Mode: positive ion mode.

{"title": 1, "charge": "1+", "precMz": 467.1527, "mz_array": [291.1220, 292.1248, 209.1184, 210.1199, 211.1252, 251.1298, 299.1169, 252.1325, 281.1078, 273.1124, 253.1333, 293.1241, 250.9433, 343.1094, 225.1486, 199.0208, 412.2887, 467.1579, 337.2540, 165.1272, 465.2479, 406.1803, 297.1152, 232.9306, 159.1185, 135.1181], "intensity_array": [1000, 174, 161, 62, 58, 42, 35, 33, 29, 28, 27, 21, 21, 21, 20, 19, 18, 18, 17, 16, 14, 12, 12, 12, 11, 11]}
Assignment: Ion C20H28NaO11+, likely [M+Na]+ of C20H28O11; structure open. Confidence 0.90. Observed at 284 s.
Peaks: 209.1184 = C12H17O3+ | 251.1298 = C14H19O4+ | 291.1220 = C14H20NaO5+ | 467.1579 = precursor

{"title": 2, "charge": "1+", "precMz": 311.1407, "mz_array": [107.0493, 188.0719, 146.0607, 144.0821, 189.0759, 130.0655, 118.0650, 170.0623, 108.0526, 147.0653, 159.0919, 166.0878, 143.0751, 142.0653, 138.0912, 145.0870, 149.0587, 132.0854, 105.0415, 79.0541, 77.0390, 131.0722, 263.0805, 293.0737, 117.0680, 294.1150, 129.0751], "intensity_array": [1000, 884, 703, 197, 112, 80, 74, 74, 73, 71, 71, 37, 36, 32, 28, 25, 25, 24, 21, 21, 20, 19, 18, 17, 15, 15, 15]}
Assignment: Level 3: C18H18N2O3 | [M+H]+ | O=C(O)C(Cc1c[nH]c2ccccc12)NCc1ccccc1O or isomer. Observed at 206 s.
Peaks: 107.0493 = C7H7O+ | 118.0650 = C8H8N+ | 130.0655 = C9H8N+ | 144.0821 = C10H10N+ | 146.0607 = C9H8NO+ | 159.0919 = C10H11N2+ | 188.0719 = C11H10NO2+ | 294.1150 = C18H16NO3+

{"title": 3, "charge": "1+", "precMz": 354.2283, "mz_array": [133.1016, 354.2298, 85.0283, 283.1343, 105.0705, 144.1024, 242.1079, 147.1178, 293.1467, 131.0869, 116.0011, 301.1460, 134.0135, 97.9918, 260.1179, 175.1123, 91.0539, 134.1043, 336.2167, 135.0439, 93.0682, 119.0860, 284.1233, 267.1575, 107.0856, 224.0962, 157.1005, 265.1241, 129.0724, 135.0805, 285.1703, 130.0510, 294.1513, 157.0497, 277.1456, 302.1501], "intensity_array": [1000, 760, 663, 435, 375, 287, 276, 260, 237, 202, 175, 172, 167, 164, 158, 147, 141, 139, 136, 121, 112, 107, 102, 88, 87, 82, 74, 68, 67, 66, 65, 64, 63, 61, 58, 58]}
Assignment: [M+H]+ of CAR 12:3;O, C19H31NO5 (rule-based lipid annotation). Only the carbons, unsaturation and extra oxygens of the chain are known. Observed at 211 s.
Peaks: 85.0283 = C4H5O2+ | 91.0539 = C7H7+ | 105.0705 = C8H9+ | 107.0856 = C8H11+ | 119.0860 = C9H11+ | 130.0510 = C5H8NO3+ | 131.0869 = C10H11+ | 133.1016 = C10H13+ | 135.0439 = C8H7O2+ | 135.0805 = C9H11O+ | 144.1024 = C7H14NO2+ | 147.1178 = C11H15+ | 157.0497 = C7H9O4+ | 157.1005 = C12H13+ | 175.1123 = C12H15O+ | 277.1456 = C16H21O4+ | 285.1703 = C15H25O5+ | 336.2167 = C19H30NO4+ | 354.2298 = precursor

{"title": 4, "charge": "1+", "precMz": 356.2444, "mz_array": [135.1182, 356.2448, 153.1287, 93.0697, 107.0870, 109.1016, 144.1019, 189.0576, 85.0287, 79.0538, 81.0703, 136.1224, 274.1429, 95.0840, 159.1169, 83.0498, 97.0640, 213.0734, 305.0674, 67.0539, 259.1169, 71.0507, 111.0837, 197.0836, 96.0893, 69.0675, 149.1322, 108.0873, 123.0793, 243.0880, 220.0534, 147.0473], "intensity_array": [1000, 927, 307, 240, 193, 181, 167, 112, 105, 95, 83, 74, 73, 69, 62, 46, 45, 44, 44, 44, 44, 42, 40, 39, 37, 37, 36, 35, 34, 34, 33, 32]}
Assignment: Composition C19H34NO5+; not identified further. Confidence 0.99. Observed at 258 s.
Peaks: 67.0539 = C5H7+ | 79.0538 = C6H7+ | 81.0703 = C6H9+ | 83.0498 = C5H7O+ | 85.0287 = C4H5O2+ | 93.0697 = C7H9+ | 97.0640 = C6H9O+ | 109.1016 = C8H13+ | 135.1182 = C10H15+ | 144.1019 = C7H14NO2+ | 153.1287 = C10H17O+ | 159.1169 = C12H15+ | 356.2448 = precursor

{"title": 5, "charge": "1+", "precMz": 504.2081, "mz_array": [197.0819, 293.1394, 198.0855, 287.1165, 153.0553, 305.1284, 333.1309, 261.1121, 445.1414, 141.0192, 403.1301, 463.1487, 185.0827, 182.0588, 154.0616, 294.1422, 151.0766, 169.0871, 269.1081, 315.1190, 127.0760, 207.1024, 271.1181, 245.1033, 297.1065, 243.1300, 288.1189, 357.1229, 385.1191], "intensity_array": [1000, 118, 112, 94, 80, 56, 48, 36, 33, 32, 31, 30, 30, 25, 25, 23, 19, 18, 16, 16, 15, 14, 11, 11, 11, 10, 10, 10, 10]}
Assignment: Ion C22H34NO12+, likely [M+NH4]+ of C22H30O12; structure open. Confidence 0.96. Observed at 216 s.
Peaks: 153.0553 = C8H9O3+ | 197.0819 = C10H13O4+ | 293.1394 = C16H21O5+

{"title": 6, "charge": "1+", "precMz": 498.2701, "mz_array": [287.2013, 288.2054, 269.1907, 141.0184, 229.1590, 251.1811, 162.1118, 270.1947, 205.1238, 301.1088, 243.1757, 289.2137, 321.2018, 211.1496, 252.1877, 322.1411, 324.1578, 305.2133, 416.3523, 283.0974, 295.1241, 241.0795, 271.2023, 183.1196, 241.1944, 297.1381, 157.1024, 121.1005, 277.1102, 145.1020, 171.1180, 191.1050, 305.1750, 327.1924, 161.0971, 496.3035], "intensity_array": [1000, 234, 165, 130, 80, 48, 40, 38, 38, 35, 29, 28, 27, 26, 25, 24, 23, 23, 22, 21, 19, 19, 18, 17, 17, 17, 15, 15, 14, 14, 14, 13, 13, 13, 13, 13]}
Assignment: Ion C25H40NO9+, likely [M+NH4]+ of C25H36O9; structure open. Confidence 0.97. Observed at 256 s.
Structure candidates for C25H36O9 [M+NH4]+, most likely first: 0.14 11-Oxo-androsterone glucuronide, CC12CC(=O)C3C(CCC4CC(OC5OC(C(=O)O)C(O)C(O)C5O)CCC43C)C1CCC2=O | 0.86 not listed
Peaks: 141.0184 = C6H5O4+ | 229.1590 = C16H21O+ | 251.1811 = C19H23+ | 269.1907 = C19H25O+ | 287.2013 = C19H27O2+

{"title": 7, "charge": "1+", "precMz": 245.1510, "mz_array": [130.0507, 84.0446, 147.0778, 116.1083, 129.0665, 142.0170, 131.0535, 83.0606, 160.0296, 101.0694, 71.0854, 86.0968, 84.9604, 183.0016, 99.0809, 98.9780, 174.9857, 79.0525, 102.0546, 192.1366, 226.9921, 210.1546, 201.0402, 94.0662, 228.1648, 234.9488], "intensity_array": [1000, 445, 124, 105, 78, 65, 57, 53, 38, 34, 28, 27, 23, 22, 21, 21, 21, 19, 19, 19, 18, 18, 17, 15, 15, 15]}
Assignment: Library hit: CCCCCC(=O)NC(CCC(N)=O)C(=O)O; C11H20N2O4; [M+H]+. No standard was run, so an isomer is possible. Observed at 155 s.
Peaks: 71.0854 = C5H11+ | 83.0606 = C4H7N2+ | 84.0446 = C4H6NO+ | 99.0809 = C6H11O+ | 102.0546 = C4H8NO2+ | 116.1083 = C6H14NO+ | 129.0665 = C5H9N2O2+ | 130.0507 = C5H8NO3+ | 147.0778 = C5H11N2O3+

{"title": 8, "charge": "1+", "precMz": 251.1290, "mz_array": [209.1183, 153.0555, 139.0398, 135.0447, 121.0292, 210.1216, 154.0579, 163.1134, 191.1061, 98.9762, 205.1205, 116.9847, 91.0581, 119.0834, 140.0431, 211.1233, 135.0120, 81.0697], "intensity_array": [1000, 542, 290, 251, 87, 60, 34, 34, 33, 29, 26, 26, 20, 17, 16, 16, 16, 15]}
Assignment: Composition C14H19O4+; not identified further. Confidence 1.00. Observed at 285 s.
Peaks: 121.0292 = C7H5O2+ | 135.0447 = C8H7O2+ | 139.0398 = C7H7O3+ | 153.0555 = C8H9O3+ | 209.1183 = C12H17O3+

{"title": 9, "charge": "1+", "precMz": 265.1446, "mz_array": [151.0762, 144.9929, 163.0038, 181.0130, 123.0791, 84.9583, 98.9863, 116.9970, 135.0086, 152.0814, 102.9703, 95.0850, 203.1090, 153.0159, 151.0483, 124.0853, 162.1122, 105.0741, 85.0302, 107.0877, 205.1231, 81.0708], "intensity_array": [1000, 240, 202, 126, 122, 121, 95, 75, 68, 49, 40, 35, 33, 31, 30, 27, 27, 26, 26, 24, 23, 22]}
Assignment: Ion C15H21O4+, likely [M+H]+ of C15H20O4; structure open. Confidence 0.96. Observed at 226 s.
Structure candidates for C15H20O4 [M+H]+, most likely first: 0.30 Gamma-CEHC, Cc1c(O)cc2c(c1C)OC(C)(CCC(=O)O)CC2 | 0.12 Cc1cc(O)c(C)c2c1OC(C)(CCC(=O)O)CC2 | 0.05 Cc1cc2c(c(C)c1O)CC(CC(=O)O)C(C)(C)O2 | 0.03 Cc1cc2c(c(C)c1O)CCC(C)(CCC(=O)O)O2 | 0.50 not listed
Peaks: 151.0762 = C9H11O2+

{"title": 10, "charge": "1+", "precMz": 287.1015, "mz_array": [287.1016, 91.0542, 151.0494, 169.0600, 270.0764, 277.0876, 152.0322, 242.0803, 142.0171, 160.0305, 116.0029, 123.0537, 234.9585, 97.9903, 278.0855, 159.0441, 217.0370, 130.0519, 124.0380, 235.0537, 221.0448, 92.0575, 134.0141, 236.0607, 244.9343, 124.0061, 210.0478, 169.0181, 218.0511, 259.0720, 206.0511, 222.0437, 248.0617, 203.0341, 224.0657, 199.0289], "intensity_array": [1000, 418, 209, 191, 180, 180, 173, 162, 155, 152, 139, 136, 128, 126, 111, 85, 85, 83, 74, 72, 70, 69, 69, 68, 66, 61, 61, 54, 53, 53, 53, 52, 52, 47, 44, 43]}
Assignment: Phenylacetylglutamine, NC(=O)CCC(NC(=O)Cc1ccccc1)C(=O)O; C13H16N2O4, [M+Na]+. No standard was run. Likely class: Carboxylic acids and derivatives. Confidence 0.91. Observed at 106 s.
Structure candidates for C13H16N2O4 [M+Na]+, most likely first: 0.91 Phenylacetylglutamine, NC(=O)CCC(NC(=O)Cc1ccccc1)C(=O)O | 0.09 not listed
Peaks: 91.0542 = C7H7+ benzyl/tropylium | 123.0537 = C4H8N2NaO+ | 124.0380 = C4H7NNaO2+ | 130.0519 = C8H6N2+• | 151.0494 = C7H7N2O2+ | 152.0322 = C5H7NNaO3+ | 159.0441 = C10H7O2+ | 203.0341 = C11H7O4+ | 242.0803 = C12H13NNaO3+ | 270.0764 = C13H13NNaO4+ | 287.1016 = precursor

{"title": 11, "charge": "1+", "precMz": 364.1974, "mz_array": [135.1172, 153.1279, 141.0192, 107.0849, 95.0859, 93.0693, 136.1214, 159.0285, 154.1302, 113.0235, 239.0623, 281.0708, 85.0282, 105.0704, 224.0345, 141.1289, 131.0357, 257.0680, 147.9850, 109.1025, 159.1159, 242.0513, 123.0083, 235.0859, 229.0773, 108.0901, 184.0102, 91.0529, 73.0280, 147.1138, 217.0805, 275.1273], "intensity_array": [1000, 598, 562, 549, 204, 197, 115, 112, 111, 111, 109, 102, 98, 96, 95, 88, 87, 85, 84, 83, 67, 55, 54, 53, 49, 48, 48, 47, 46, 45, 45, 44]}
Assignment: Ion C16H30NO8+, likely [M+NH4]+ of C16H26O8; structure open. Likely class: Organooxygen compounds. Confidence 0.95. Observed at 215 s.
Peaks: 73.0280 = C3H5O2+ | 85.0282 = C4H5O2+ | 93.0693 = C7H9+ | 95.0859 = C7H11+ | 105.0704 = C8H9+ | 107.0849 = C8H11+ | 109.1025 = C8H13+ | 113.0235 = C5H5O3+ | 135.1172 = C10H15+ | 141.0192 = C6H5O4+ | 141.1289 = C9H17O+ | 153.1279 = C10H17O+ | 159.0285 = C6H7O5+ | 184.0102 = C3H6NO8+ | 275.1273 = C16H19O4+

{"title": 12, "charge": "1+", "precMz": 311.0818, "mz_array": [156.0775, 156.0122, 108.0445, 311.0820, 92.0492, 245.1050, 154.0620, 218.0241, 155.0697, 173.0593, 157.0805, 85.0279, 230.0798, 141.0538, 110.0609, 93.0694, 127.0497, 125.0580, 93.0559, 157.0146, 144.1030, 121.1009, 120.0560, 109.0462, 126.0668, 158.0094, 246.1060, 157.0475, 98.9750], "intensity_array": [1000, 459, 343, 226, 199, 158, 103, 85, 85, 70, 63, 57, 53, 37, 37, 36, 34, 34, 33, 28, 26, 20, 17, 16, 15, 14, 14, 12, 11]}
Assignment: Level 2: Sulfadimethoxine | C12H14N4O4S | [M+H]+ | COc1cc(NS(=O)(=O)c2ccc(N)cc2)nc(OC)n1 The isomer Sulfadoxine (COc1ncnc(NS(=O)(=O)c2ccc(N)cc2)c1OC) fits about as well. Observed at 229 s.
Peaks: 92.0492 = C6H6N+ | 93.0559 = C3H9O3+ | 108.0445 = C6H6NO+ | 110.0609 = C6H8NO+ | 126.0668 = C5H8N3O+ | 127.0497 = C5H7N2O2+ | 154.0620 = C6H8N3O2+ | 155.0697 = C8H11O3+ | 156.0122 = C6H6NO2S+ | 156.0775 = C6H10N3O2+ | 218.0241 = C6H8N3O4S+ | 245.1050 = C12H13N4O2+ | 311.0820 = precursor

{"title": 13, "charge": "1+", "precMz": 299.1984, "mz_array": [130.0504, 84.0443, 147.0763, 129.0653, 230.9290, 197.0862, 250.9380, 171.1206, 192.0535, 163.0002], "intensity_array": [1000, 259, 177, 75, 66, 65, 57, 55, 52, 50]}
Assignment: Ion C15H27N2O4+, likely [M+H]+ of C15H26N2O4; structure open. Likely class: Carboxylic acids and derivatives. Confidence 0.93. Observed at 279 s.
Peaks: 84.0443 = C4H6NO+ | 129.0653 = C5H9N2O2+ | 130.0504 = C5H8NO3+ | 147.0763 = C5H11N2O3+

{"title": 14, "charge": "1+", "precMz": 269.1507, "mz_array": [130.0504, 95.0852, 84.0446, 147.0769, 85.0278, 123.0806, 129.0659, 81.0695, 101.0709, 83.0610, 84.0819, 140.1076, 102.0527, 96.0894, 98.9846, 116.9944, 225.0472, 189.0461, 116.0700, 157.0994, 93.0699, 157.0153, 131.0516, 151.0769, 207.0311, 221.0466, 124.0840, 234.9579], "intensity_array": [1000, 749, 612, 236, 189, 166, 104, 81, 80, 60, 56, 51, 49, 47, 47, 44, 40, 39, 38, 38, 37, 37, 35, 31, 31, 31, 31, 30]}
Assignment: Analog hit: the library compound | CCCC=CC(=O)NC(CCC(N)=O)C(=O)O | [M+H]+ | delta +26.0157 | +C2H2. So [M+H]+ of C13H20N2O4. Likely change: C2H2 more (two carbons and a double bond). Treat the relationship as a lead only. Observed at 189 s.
Peaks: 83.0610 = C4H7N2+ | 84.0446 = C4H6NO+ | 85.0278 = C4H5O2+ | 95.0852 = C7H11+ | 101.0709 = C4H9N2O+ | 123.0806 = C8H11O+ | 129.0659 = C5H9N2O2+ | 130.0504 = C5H8NO3+ | 140.1076 = C8H14NO+ | 147.0769 = C5H11N2O3+

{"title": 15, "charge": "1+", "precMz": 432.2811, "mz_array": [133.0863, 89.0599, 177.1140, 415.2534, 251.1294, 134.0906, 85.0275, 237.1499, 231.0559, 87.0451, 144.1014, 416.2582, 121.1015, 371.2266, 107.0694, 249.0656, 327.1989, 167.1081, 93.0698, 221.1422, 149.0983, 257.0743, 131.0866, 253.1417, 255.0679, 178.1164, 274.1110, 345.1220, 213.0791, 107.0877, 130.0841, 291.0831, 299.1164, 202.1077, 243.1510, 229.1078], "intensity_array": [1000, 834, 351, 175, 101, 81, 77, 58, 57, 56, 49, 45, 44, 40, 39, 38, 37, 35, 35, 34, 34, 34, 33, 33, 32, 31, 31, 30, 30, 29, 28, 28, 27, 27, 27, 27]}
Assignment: Composition C18H42NO10+; not identified further. Confidence 1.00. Observed at 178 s.
Peaks: 85.0275 = C4H5O2+ | 87.0451 = C4H7O2+ | 89.0599 = C4H9O2+ | 121.1015 = C9H13+ | 133.0863 = C6H13O3+ | 177.1140 = C11H15NO+• | 237.1499 = C14H21O3+ | 371.2266 = C16H35O9+ | 415.2534 = C18H39O10+

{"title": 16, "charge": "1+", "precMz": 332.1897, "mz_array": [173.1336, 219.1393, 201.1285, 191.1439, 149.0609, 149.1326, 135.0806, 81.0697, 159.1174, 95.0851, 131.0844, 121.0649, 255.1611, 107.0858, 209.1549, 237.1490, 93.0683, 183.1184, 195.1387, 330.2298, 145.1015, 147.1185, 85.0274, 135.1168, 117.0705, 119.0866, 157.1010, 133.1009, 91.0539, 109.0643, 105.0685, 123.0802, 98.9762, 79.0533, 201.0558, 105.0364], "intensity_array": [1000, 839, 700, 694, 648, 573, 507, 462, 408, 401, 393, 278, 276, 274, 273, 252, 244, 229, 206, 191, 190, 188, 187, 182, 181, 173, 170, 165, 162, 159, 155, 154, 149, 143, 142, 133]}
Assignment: Composition C16H30NO4S+; not identified further. Confidence 0.90. Observed at 243 s.
Peaks: 79.0533 = C6H7+ | 81.0697 = C6H9+ | 85.0274 = C4H5O2+ | 91.0539 = C7H7+ | 95.0851 = C7H11+ | 105.0364 = C4H9OS+ | 107.0858 = C8H11+ | 109.0643 = C7H9O+ | 117.0705 = C9H9+ | 119.0866 = C9H11+ | 121.0649 = C8H9O+ | 123.0802 = C8H11O+ | 133.1009 = C10H13+ | 135.0806 = C9H11O+ | 135.1168 = C10H15+ | 145.1015 = C11H13+ | 149.0609 = C9H9O2+ | 149.1326 = C11H17+ | 157.1010 = C12H13+ | 159.1174 = C12H15+ | 173.1336 = C13H17+ | 183.1184 = C14H15+ | 191.1439 = C13H19O+ | 195.1387 = C12H19O2+ | 201.1285 = C14H17O+ | 209.1549 = C13H21O2+ | 219.1393 = C14H19O2+ | 237.1490 = C14H21O3+ | 255.1611 = C14H23O4+

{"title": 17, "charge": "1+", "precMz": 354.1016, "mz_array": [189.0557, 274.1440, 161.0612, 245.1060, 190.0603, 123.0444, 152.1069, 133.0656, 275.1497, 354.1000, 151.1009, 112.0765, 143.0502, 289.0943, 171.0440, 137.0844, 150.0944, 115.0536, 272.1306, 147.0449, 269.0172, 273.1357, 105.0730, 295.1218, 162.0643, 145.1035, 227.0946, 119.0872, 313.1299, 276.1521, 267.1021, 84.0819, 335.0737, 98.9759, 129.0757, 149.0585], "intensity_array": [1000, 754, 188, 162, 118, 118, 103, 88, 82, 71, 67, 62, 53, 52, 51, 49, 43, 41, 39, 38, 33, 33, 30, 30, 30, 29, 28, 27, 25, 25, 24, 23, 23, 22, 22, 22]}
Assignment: Ion C16H20NO6S+, likely [M+H]+ of C16H19NO6S; structure open. Confidence 0.98. Observed at 242 s.
Structure candidates for C16H19NO6S [M+H]+, most likely first: 0.08 O=C(C=CC=Cc1ccc(O)c(OS(=O)(=O)O)c1)N1CCCCC1 (in silico) | 0.07 O=C(C=CC=Cc1ccc(OS(=O)(=O)O)c(O)c1)N1CCCCC1 (in silico) | 0.85 not listed
Peaks: 112.0765 = C6H10NO+ | 115.0536 = C9H7+ | 123.0444 = C7H7O2+ | 133.0656 = C9H9O+ | 143.0502 = C10H7O+ | 152.1069 = C9H14NO+ | 161.0612 = C10H9O2+ | 171.0440 = C11H7O2+ | 189.0557 = C11H9O3+ | 245.1060 = C14H15NO3+• | 274.1440 = C16H20NO3+ | 354.1000 = precursor

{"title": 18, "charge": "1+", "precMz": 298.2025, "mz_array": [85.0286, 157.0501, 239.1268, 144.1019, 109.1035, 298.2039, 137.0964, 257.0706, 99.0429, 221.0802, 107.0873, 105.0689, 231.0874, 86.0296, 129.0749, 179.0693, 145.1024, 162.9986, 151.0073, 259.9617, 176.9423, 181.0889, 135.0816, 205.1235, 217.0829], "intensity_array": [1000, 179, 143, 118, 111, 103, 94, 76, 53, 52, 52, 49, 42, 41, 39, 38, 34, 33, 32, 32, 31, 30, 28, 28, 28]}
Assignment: Fragments are those of a acylcarnitine. Mass fits CAR 9:2, C16H27NO4, as [M+H]+. Observed at 229 s.
Peaks: 85.0286 = C4H5O2+ | 137.0964 = C9H13O+ | 144.1019 = C7H14NO2+ | 157.0501 = C7H9O4+ | 239.1268 = C13H19O4+ | 298.2039 = precursor

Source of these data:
Organism or sample type: Homo sapiens
Acquired on: impact
Preparation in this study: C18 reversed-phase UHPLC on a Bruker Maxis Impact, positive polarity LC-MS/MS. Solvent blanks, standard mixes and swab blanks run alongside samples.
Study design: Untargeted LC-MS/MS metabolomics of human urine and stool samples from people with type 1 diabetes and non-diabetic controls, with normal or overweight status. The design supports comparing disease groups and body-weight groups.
Material: Urine
Clinical group: type 1 diabetes
Method: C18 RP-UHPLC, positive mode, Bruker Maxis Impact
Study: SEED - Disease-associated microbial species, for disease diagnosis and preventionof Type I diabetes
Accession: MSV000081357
